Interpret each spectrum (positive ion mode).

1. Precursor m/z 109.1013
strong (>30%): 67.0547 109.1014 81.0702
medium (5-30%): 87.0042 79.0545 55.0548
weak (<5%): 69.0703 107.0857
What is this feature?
The ion is C8H13+. (p = 1.00). RT 2.7 min.
Peak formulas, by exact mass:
  m/z 109.1014 C8H13+ precursor
  m/z 81.0702 C6H9+ (C2H4 lost)
  m/z 79.0545 C6H7+ (C2H6 lost)
  m/z 69.0703 C5H9+ (C3H4 lost)
  m/z 67.0547 C5H7+ (C3H6 lost)
  m/z 55.0548 C4H7+ (C4H6 lost)

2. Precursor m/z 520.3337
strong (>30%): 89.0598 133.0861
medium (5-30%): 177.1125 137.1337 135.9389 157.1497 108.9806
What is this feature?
[M+NH4]+ of C22H46O12: undecaethylene glycol, OCCOCCOCCOCCOCCOCCOCCOCCOCCOCCOCCO. Likely class: Organooxygen compounds. (p = 0.93). RT 2.9 min.
Peak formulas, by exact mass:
  m/z 177.1125 C8H17O4+
  m/z 133.0861 C6H13O3+
  m/z 89.0598 C4H9O2+
Possible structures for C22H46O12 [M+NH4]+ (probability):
  93% undecaethylene glycol, OCCOCCOCCOCCOCCOCCOCCOCCOCCOCCOCCO
  7% other

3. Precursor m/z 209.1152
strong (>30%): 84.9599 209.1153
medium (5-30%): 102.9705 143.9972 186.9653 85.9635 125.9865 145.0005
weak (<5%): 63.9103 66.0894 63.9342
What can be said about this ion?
Unassigned. RT 2.9 min.

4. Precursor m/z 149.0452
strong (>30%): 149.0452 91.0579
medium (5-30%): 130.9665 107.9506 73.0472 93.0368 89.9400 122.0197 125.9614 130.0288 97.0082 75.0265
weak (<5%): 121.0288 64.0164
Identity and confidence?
No annotation. RT 2.9 min.

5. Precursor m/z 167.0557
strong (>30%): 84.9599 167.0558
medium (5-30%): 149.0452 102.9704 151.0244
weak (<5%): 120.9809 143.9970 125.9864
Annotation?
Unknown. RT 2.9 min.

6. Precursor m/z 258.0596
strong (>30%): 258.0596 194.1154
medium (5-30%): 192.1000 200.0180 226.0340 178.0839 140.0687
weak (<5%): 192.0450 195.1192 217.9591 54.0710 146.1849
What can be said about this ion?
Unknown. RT 3.5 min.

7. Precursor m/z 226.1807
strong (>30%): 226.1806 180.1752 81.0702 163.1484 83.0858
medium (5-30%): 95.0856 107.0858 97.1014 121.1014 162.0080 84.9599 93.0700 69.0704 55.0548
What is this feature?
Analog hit: FA 13:1;O2 | [M+H-H2O]+ | delta -0.9840 | +HN -O. 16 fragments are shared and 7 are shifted. Ion formula C13H24NO2+. The formula is firmer than the structure. RT 4.3 min.
Peak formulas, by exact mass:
  m/z 226.1806 C13H24NO2+ precursor
  m/z 180.1752 C12H22N+ (CH2O2 lost)
  m/z 163.1484 C12H19+ (CH5NO2 lost)
  m/z 121.1014 C9H13+
  m/z 107.0858 C8H11+
  m/z 97.1014 C7H13+
  m/z 95.0856 C7H11+
  m/z 93.0700 C7H9+
  m/z 83.0858 C6H11+
  m/z 81.0702 C6H9+
  m/z 69.0704 C5H9+
  m/z 55.0548 C4H7+

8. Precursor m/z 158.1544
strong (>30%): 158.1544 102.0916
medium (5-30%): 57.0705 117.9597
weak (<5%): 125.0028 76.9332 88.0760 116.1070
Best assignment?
Ion C9H20NO+, likely [M+H]+ of C9H19NO; structure open. (p = 0.96). RT 4.6 min.
Peak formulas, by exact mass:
  m/z 158.1544 C9H20NO+ precursor
  m/z 102.0916 C5H12NO+ (C4H8 lost)
  m/z 57.0705 C4H9+

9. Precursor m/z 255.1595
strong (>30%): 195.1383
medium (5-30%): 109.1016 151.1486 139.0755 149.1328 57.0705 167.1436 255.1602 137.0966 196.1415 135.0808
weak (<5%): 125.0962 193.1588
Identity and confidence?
The ion is C14H23O4+. (p = 0.99). RT 4.8 min.
Peak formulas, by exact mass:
  m/z 255.1602 C14H23O4+ precursor
  m/z 195.1383 C12H19O2+ (C2H4O2 lost)
  m/z 167.1436 C11H19O+ (C3H4O3 lost)
  m/z 151.1486 C11H19+
  m/z 149.1328 C11H17+
  m/z 139.0755 C8H11O2+
  m/z 137.0966 C9H13O+
  m/z 135.0808 C9H11O+
  m/z 125.0962 C8H13O+
  m/z 109.1016 C8H13+
  m/z 57.0705 C4H9+

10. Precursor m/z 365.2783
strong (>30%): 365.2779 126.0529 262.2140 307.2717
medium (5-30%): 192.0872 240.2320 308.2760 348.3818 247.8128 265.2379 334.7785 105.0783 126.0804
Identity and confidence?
[M+Na]+ of C19H38N2O3: Lauramidopropyl betaine, CCCCCCCCCCCC(=O)NCCC[N+](C)(C)CC(=O)[O-], or an isomer much like it. Likely class: Carboxylic acids and derivatives. (p = 0.90). RT 4.9 min.
Peak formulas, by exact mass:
  m/z 365.2779 C19H38N2NaO3+ precursor
  m/z 307.2717 C17H36N2NaO+ (C2H2O2 lost)
  m/z 262.2140 C15H29NNaO+
  m/z 240.2320 C15H30NO+
  m/z 126.0529 C4H9NNaO2+
Possible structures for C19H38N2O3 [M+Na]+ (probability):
  90% Lauramidopropyl betaine, CCCCCCCCCCCC(=O)NCCC[N+](C)(C)CC(=O)[O-]
  10% other

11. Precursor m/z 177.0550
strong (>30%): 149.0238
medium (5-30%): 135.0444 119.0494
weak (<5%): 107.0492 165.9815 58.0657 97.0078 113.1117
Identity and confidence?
The ion is C10H9O3+. (p = 0.96). RT 5.0 min.
Peak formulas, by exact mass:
  m/z 149.0238 C8H5O3+ (C2H4 lost)
  m/z 135.0444 C8H7O2+ (C2H2O lost)
  m/z 119.0494 C8H7O+ (C2H2O2 lost)
  m/z 107.0492 C7H7O+ (C3H2O2 lost)

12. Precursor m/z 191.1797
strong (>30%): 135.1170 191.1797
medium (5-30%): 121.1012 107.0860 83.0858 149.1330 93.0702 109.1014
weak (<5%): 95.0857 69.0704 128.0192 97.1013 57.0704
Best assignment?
The ion is C14H23+. (p = 1.00). RT 5.3 min.
Peak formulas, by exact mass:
  m/z 191.1797 C14H23+ precursor
  m/z 149.1330 C11H17+ (C3H6 lost)
  m/z 135.1170 C10H15+ (C4H8 lost)
  m/z 121.1012 C9H13+ (C5H10 lost)
  m/z 109.1014 C8H13+ (C6H10 lost)
  m/z 107.0860 C8H11+ (C6H12 lost)
  m/z 93.0702 C7H9+ (C7H14 lost)
  m/z 83.0858 C6H11+

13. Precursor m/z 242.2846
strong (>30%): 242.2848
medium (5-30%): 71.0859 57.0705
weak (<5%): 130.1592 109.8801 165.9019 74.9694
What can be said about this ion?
The ion is C16H36N+. (p = 1.00). RT 5.4 min.
Peak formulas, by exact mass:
  m/z 242.2848 C16H36N+ precursor
  m/z 130.1592 C8H20N+
  m/z 71.0859 C5H11+
  m/z 57.0705 C4H9+

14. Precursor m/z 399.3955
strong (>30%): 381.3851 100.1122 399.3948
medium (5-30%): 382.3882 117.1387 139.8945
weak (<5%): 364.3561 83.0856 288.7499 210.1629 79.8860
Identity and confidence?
Ion C24H51N2O2+, likely [M+H]+ of C24H50N2O2; structure open. (p = 0.99). RT 5.5 min.
Peak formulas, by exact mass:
  m/z 399.3948 C24H51N2O2+ precursor
  m/z 381.3851 C24H49N2O+ (H2O lost)
  m/z 117.1387 C6H17N2+
  m/z 100.1122 C6H14N+
  m/z 83.0856 C6H11+
Possible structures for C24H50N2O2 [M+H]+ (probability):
  30% N-(6-aminohexyl)-12-hydroxyoctadecanamide, CCCCCCC(O)CCCCCCCCCCC(=O)NCCCCCCN
  4% CCCCCCCCCCCCCCCC(O)CC(=O)NCCCCCCN (in silico)
  3% CCCCCCCCC(O)CCCCCCCCC(=O)NCCCCCCN (in silico)
  63% other

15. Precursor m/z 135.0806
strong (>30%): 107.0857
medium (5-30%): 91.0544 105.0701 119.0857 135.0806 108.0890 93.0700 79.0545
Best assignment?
Ion C9H11O+, likely [M+H]+ of C9H10O; structure open. (p = 0.88). RT 5.6 min.
Peak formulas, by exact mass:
  m/z 135.0806 C9H11O+ precursor
  m/z 107.0857 C8H11+ (CO lost)
  m/z 105.0701 C8H9+ (CH2O lost)
  m/z 93.0700 C7H9+ (C2H2O lost)
  m/z 91.0544 C7H7+ (C2H4O lost)
  m/z 79.0545 C6H7+ (C3H4O lost)
Possible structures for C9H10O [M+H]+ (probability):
  15% 3,4-Dimethylbenzaldehyde, Cc1ccc(C=O)cc1C
  7% 2,4-Dimethylbenzaldehyde, Cc1ccc(C=O)c(C)c1
  4% 3,5-Dimethylbenzaldehyde, Cc1cc(C)cc(C=O)c1
  74% other

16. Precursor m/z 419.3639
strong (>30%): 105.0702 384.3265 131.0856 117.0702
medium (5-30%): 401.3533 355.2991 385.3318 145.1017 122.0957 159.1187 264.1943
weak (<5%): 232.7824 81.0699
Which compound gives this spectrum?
Ion C26H47N2O2+, likely [M+H]+ of C26H46N2O2; structure open. (p = 0.84). RT 5.6 min.
Peak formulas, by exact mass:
  m/z 401.3533 C26H45N2O+ (H2O lost)
  m/z 384.3265 C26H42NO+ (H2O + NH3 lost)
  m/z 355.2991 C25H39O+ (CH8N2O lost)
  m/z 145.1017 C11H13+
  m/z 131.0856 C10H11+
  m/z 122.0957 C8H12N+
  m/z 117.0702 C9H9+
  m/z 105.0702 C8H9+
  m/z 81.0699 C6H9+

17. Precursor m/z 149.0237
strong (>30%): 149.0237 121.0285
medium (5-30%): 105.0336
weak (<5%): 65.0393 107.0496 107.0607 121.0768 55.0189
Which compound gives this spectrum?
The ion is C8H5O3+. (p = 1.00). RT 5.9 min.
Peak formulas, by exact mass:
  m/z 149.0237 C8H5O3+ precursor
  m/z 121.0285 C7H5O2+ (CO lost)
  m/z 105.0336 C7H5O+ (CO2 lost)
  m/z 65.0393 C5H5+ (C3O3 lost)

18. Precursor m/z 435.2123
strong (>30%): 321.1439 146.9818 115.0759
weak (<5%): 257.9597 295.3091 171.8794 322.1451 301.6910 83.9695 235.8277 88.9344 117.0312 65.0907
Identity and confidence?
Ion C18H37NaO8P+, likely [M+Na]+ of C18H37O8P; structure open. Likely class: Organic phosphoric acids and derivatives. (p = 0.95). RT 6.2 min.
Peak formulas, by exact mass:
  m/z 321.1439 C12H27NaO6P+
  m/z 146.9818 C2H5NaO4P+
  m/z 115.0759 C6H11O2+
Possible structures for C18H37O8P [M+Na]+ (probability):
  11% bis(2-butoxyethyl) 2-(4-oxobutoxy)ethyl phosphate, CCCCOCCOP(=O)(OCCOCCCC)OCCOCCCC=O
  8% CCCCOCCOP(=O)(OCCOCCCC)OCCOC(=O)CCC (in silico)
  3% CCCCOCCOP(=O)(OCCOCCCC)OCCOC(=O)C(C)C (in silico)
  78% other

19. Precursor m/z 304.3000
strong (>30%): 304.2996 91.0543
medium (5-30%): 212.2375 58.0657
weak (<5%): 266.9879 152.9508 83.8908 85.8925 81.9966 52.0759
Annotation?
[M]+ of C21H38N: Benzododecinium, CCCCCCCCCCCC[N+](C)(C)Cc1ccccc1, or an isomer much like it. (p = 0.95). RT 6.3 min.
Peak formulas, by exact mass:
  m/z 304.2996 C21H38N+ precursor
  m/z 212.2375 C14H30N+ (C7H8 lost)
  m/z 91.0543 C7H7+
  m/z 58.0657 C3H8N+
Possible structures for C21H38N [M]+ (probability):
  95% Benzododecinium, CCCCCCCCCCCC[N+](C)(C)Cc1ccccc1
  5% other

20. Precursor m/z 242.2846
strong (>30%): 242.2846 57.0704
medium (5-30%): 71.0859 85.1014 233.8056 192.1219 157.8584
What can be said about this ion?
The ion is C16H36N+. (p = 1.00). RT 6.6 min.
Peak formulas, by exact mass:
  m/z 242.2846 C16H36N+ precursor
  m/z 85.1014 C6H13+
  m/z 71.0859 C5H11+
  m/z 57.0704 C4H9+

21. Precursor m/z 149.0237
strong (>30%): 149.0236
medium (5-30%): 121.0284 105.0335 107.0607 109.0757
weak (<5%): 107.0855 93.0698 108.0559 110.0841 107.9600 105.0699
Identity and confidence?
The ion is C8H5O3+. (p = 0.98). RT 6.7 min.
Peak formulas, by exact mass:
  m/z 149.0236 C8H5O3+ precursor
  m/z 121.0284 C7H5O2+ (CO lost)
  m/z 105.0335 C7H5O+ (CO2 lost)

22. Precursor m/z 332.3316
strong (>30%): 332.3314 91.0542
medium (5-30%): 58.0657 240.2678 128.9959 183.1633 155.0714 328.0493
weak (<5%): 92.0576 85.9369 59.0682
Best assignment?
[M]+ of C23H42N: Benzyl-dimethyl-tetradecylammonium, CCCCCCCCCCCCCC[N+](C)(C)Cc1ccccc1, or an isomer much like it. (p = 0.94). RT 7.0 min.
Peak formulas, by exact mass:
  m/z 332.3314 C23H42N+ precursor
  m/z 91.0542 C7H7+
  m/z 58.0657 C3H8N+
Possible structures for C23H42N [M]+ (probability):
  94% Benzyl-dimethyl-tetradecylammonium, CCCCCCCCCCCCCC[N+](C)(C)Cc1ccccc1
  6% other

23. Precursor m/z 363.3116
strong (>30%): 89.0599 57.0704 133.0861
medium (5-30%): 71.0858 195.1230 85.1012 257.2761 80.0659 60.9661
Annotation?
C20H42O5, [M+H]+: 3,6,9,12-Tetraoxatetracosan-1-ol or an isomer (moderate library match). CCCCCCCCCCCCOCCOCCOCCOCCO Chain isomers are possible. RT 7.2 min.
Peak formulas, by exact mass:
  m/z 195.1230 C8H19O5+
  m/z 85.1012 C6H13+
  m/z 71.0858 C5H11+
  m/z 57.0704 C4H9+

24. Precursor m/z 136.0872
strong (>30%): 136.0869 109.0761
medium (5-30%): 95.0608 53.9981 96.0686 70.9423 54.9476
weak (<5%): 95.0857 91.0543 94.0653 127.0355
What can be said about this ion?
The ion is C7H10N3+. (p = 1.00). RT 7.5 min.
Peak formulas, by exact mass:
  m/z 136.0869 C7H10N3+ precursor
  m/z 109.0761 C6H9N2+ (HCN lost)
  m/z 95.0608 C5H7N2+ (C2H3N lost)
  m/z 94.0653 C6H8N+ (CH2N2 lost)

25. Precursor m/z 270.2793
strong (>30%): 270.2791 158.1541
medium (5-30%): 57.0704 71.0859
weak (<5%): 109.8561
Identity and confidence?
Ion C17H36NO+, likely [M+H]+ of C17H35NO; structure open. (p = 0.97). RT 7.9 min.
Peak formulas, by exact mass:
  m/z 270.2791 C17H36NO+ precursor
  m/z 158.1541 C9H20NO+
  m/z 71.0859 C5H11+
  m/z 57.0704 C4H9+
Possible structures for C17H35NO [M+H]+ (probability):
  28% N,N-bis(2-ethylhexyl)formamide, CCCCC(CC)CN(C=O)CC(CC)CCCC
  6% N,N-dioctylformamide, CCCCCCCCN(C=O)CCCCCCCC
  4% N-octylnonanamide, CCCCCCCCNC(=O)CCCCCCCC
  62% other

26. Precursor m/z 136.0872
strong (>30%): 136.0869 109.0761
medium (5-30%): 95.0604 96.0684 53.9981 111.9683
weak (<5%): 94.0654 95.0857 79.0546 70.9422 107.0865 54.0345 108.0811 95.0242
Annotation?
The ion is C7H10N3+. (p = 1.00). RT 8.0 min.
Peak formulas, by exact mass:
  m/z 136.0869 C7H10N3+ precursor
  m/z 109.0761 C6H9N2+ (HCN lost)
  m/z 95.0604 C5H7N2+ (C2H3N lost)
  m/z 94.0654 C6H8N+ (CH2N2 lost)
  m/z 79.0546 C6H7+ (CH3N3 lost)
  m/z 54.0345 C3H4N+ (C4H6N2 lost)

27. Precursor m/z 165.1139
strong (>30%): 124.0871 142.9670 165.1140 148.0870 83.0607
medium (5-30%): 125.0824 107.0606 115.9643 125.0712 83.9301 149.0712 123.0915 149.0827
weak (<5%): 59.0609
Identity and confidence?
The ion is C8H13N4+. (p = 1.00). RT 8.4 min.
Peak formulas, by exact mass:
  m/z 165.1140 C8H13N4+ precursor
  m/z 149.0827 C7H9N4+ (CH4 lost)
  m/z 148.0870 C8H10N3+ (NH3 lost)
  m/z 125.0824 C5H9N4+ (C3H4 lost)
  m/z 124.0871 C6H10N3+ (C2H3N lost)
  m/z 123.0915 C7H11N2+ (CH2N2 lost)
  m/z 107.0606 C6H7N2+ (C2H6N2 lost)
  m/z 83.0607 C4H7N2+ (C4H6N2 lost)

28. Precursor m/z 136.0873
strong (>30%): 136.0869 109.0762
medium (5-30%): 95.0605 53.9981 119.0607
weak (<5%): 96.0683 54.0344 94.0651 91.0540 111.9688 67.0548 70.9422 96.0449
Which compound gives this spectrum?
The ion is C7H10N3+. (p = 1.00). RT 8.5 min.
Peak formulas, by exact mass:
  m/z 136.0869 C7H10N3+ precursor
  m/z 119.0607 C7H7N2+ (NH3 lost)
  m/z 109.0762 C6H9N2+ (HCN lost)
  m/z 95.0605 C5H7N2+ (C2H3N lost)
  m/z 94.0651 C6H8N+ (CH2N2 lost)
  m/z 67.0548 C5H7+ (C2H3N3 lost)
  m/z 54.0344 C3H4N+ (C4H6N2 lost)

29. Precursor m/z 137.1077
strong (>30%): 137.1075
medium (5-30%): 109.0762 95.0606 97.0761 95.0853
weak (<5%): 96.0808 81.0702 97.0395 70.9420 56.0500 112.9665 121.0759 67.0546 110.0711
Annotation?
The ion is C8H13N2+. (p = 1.00). RT 8.7 min.
Peak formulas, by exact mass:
  m/z 137.1075 C8H13N2+ precursor
  m/z 121.0759 C7H9N2+ (CH4 lost)
  m/z 109.0762 C6H9N2+ (C2H4 lost)
  m/z 97.0761 C5H9N2+ (C3H4 lost)
  m/z 96.0808 C6H10N+ (C2H3N lost)
  m/z 95.0853 C7H11+ (CH2N2 lost)
  m/z 95.0606 C5H7N2+ (C3H6 lost)
  m/z 81.0702 C6H9+ (C2H4N2 lost)
  m/z 67.0546 C5H7+ (C3H6N2 lost)
  m/z 56.0500 C3H6N+ (C5H7N lost)

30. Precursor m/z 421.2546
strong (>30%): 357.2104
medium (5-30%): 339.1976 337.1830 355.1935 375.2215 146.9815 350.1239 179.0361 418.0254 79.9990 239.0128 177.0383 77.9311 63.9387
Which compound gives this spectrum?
Not annotated. RT 8.9 min.

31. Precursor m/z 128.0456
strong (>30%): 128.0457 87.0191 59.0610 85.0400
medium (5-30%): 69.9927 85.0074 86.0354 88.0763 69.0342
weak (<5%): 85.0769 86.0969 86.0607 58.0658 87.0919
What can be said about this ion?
The ion is C4H6N3O2+. (p = 1.00). RT 9.1 min.
Peak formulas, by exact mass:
  m/z 128.0457 C4H6N3O2+ precursor
  m/z 87.0191 C2H3N2O2+ (C2H3N lost)
  m/z 85.0400 C3H5N2O+ (HNCO lost)
  m/z 69.9927 C2NO2+ (C2H6N2 lost)

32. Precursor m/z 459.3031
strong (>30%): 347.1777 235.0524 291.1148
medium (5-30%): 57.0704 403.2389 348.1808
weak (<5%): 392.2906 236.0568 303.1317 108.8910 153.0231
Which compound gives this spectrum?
Ion C28H44O3P+, likely [M+H]+ of C28H43O3P; structure open. Likely class: Benzene and substituted derivatives. (p = 0.90). RT 9.1 min.
Peak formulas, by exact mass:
  m/z 403.2389 C24H36O3P+ (C4H8 lost)
  m/z 347.1777 C20H28O3P+
  m/z 291.1148 C16H20O3P+
  m/z 235.0524 C12H12O3P+
  m/z 57.0704 C4H9+
Possible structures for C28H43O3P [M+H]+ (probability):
  49% bis(2,4-ditert-butylphenyl) hydrogen phosphite, CC(C)(C)c1ccc(OP(O)Oc2ccc(C(C)(C)C)cc2C(C)(C)C)c(C(C)(C)C)c1
  3% bis(3,5-ditert-butylphenyl) hydrogen phosphite, CC(C)(C)c1cc(OP(O)Oc2cc(C(C)(C)C)cc(C(C)(C)C)c2)cc(C(C)(C)C)c1
  3% bis(3,4-ditert-butylphenyl) hydrogen phosphite, CC(C)(C)c1ccc(OP(O)Oc2ccc(C(C)(C)C)c(C(C)(C)C)c2)cc1C(C)(C)C
  45% other

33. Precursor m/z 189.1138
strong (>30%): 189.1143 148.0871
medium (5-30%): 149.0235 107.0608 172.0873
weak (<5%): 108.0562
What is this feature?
The ion is C10H13N4+. (p = 1.00). RT 9.2 min.
Peak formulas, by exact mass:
  m/z 189.1143 C10H13N4+ precursor
  m/z 172.0873 C10H10N3+ (NH3 lost)
  m/z 148.0871 C8H10N3+ (C2H3N lost)
  m/z 108.0562 C5H6N3+ (C5H7N lost)
  m/z 107.0608 C6H7N2+ (C4H6N2 lost)

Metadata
Instrument: Q Exactive
Method: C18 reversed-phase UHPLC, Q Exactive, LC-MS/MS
Run type: standard
Material: Sigma chemical standard mixture
Title: ONR - Primary - Standards
Keywords: metabolomics, ONR, SEED, Standards
